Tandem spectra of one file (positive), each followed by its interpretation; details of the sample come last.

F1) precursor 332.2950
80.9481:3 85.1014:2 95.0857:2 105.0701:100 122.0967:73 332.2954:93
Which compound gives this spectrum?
C22H38NO+; most likely C22H37NO as [M+H]+. No structure assigned. Retention 396 s.
Structure candidates for C22H37NO [M+H]+, most likely first: phenylethylamide 331, CCCCCCCCCCCCCC(=O)NCCc1ccccc1, p=0.30; none of these, p=0.70
Annotated peaks: 105.0701 C8H9+; 122.0967 C8H12N+; 332.2954 C22H38NO+ (precursor)

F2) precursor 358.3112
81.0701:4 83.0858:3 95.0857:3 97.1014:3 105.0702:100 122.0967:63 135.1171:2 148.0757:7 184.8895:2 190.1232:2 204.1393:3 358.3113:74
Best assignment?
C24H40NO+; most likely C24H39NO as [M+H]+. No structure assigned. Retention 403 s.
Annotated peaks: 105.0702 C8H9+; 122.0967 C8H12N+; 148.0757 C9H10NO+; 358.3113 C24H40NO+ (precursor)

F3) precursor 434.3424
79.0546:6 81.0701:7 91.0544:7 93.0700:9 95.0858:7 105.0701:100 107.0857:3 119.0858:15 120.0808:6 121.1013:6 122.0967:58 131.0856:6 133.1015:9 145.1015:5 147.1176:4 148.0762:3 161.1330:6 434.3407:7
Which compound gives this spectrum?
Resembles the [M+H]+ spectrum of FA 18:4 amide of phenethylamine (m/z 380.2948); the precursor differs by +C4H6. Formula C30H43NO, [M+H]+. The formula is firmer than the structure. Retention 411 s.
Annotated peaks: 79.0546 C6H7+; 81.0701 C6H9+; 91.0544 C7H7+; 93.0700 C7H9+; 95.0858 C7H11+; 105.0701 C8H9+; 107.0857 C8H11+; 119.0858 C9H11+; 120.0808 C8H10N+; 121.1013 C9H13+; 122.0967 C8H12N+; 131.0856 C10H11+; 133.1015 C10H13+; 145.1015 C11H13+; 147.1176 C11H15+; 148.0762 C9H10NO+; 161.1330 C12H17+; 434.3407 C30H44NO+ (precursor)

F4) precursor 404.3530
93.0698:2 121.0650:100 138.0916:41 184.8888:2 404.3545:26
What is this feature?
C26H46NO2+; most likely C26H45NO2 as [M+H]+. No structure assigned. Retention 414 s.
Annotated peaks: 121.0650 C8H9O+; 138.0916 C8H12NO+; 404.3545 C26H46NO2+ (precursor)

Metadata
Organism: Homo sapiens
Instrument: Q Exactive
Preparation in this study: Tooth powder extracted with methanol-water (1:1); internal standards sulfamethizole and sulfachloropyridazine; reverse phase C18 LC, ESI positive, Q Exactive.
This injection: material: tooth powder; extract: methanol-water (1:1); clinical group: no disease reported; method: C18 reverse phase, ESI positive, Q Exactive
Project: phase2 1000 teeth
